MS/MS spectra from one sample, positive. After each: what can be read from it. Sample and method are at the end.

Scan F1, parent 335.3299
69.070 4 C5H9+
83.085 19 C6H11+
95.085 4 C7H11+
97.101 85 C7H13+
109.101 13 C8H13+
111.116 4 C8H15+
123.117 4 C9H15+
125.132 13 C9H17+
127.111 6 C8H15O+
137.132 4 C10H17+
141.127 23 C9H17O+
165.163 15 C12H21+
169.158 6 C11H21O+
183.174 8 C12H23O+
223.205 5 C15H27O+
335.330 100 precursor
The ion is C23H43O+. (p = 0.91). RT = 11.7 min

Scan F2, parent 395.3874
69.070 58 C5H9+
71.085 11 C5H11+
81.070 17 C6H9+
83.085 56 C6H11+
85.101 12 C6H13+
95.085 42 C7H11+
97.101 63 C7H13+
109.101 100 C8H13+
111.116 76 C8H15+
123.117 69 C9H15+
125.132 25 C9H17+
127.111 16 C8H15O+
137.132 46 C10H17+
149.132 23 C11H17+
151.148 56 C11H19+
165.164 22 C12H21+
177.164 10 C13H21+
191.179 22 C14H23+
Likely formula C26H50O2 ([M+H]+, ion C26H51O2+). (p = 0.81). RT = 11.3 min

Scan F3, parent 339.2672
69.070 1 C5H9+
83.085 1 C6H11+
95.085 2 C7H11+
97.101 1 C7H13+
109.101 2 C8H13+
111.116 1 C8H15+
121.101 1 C9H13+
123.116 1 C9H15+
135.116 1 C10H15+
137.132 1 C10H17+
185.131 1 C14H17+
201.126 1 C14H17O+
229.158 1 C16H21O+
243.173 2 C17H23O+ loss of C7H12
255.174 1 C18H23O+ loss of C6H12
304.307 1
321.254 2
339.266 100 precursor
The ion is C24H35O+. (p = 0.90). RT = 11.1 min

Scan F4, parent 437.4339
69.070 74 C5H9+
71.085 17 C5H11+
81.069 20 C6H9+
83.085 61 C6H11+
85.101 13 C6H13+
95.085 47 C7H11+
97.101 74 C7H13+
109.101 100 C8H13+
111.116 83 C8H15+
123.116 71 C9H15+
125.132 34 C9H17+
127.111 16 C8H15O+
137.132 50 C10H17+
149.132 18 C11H17+
151.148 65 C11H19+
165.163 21 C12H21+
179.179 12 C13H23+
191.179 20 C14H23+
The ion is C29H57O2+. (p = 0.96). RT = 11.8 min

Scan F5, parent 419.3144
57.071 7 C4H9+
71.085 35 C5H11+
81.070 5 C6H9+
85.101 31 C6H13+
95.086 8 C7H11+
109.101 7 C8H13+
137.132 4 C10H17+
149.023 100 C8H5O3+
167.034 7 C8H7O4+
339.285 5
401.336 5
407.999 8
409.000 4
Likely formula C26H42O4 ([M+H]+, ion C26H43O4+). Class: Benzene and substituted derivatives. (p = 0.92). RT = 11.5 min.
Chance of each structure for C26H42O4 [M+H]+: Diisononyl phthalate, CC(C)CCCCCCOC(=O)c1ccccc1C(=O)OCCCCCCC(C)C: 0.08 | Maxacalcitol, C=C1C(=CC=C2CCCC3(C)C2CCC3C(C)OCCC(C)(C)O)CC(O)CC1O: 0.04 | something else: 0.88

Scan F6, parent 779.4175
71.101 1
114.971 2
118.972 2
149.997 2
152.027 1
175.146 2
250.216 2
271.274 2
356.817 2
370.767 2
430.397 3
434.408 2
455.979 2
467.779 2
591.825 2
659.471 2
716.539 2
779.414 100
No confident match or formula. RT = 11.7 min

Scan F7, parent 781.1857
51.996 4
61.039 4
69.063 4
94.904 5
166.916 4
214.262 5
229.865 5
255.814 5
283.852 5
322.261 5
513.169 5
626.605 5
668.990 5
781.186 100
Unassigned. RT = 11.7 min

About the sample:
Source given for the study: environmental samples
Instrument: LTQ Orbitrap Elite
Preparation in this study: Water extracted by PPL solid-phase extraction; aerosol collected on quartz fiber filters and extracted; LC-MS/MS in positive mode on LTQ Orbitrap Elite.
Sample metadata: method: LC-MS/MS positive mode, LTQ Orbitrap Elite; setting: coastal air; latitude and longitude as deposited: 32.54 N, 117.12 W; site: Border Field; material: aerosol
Title: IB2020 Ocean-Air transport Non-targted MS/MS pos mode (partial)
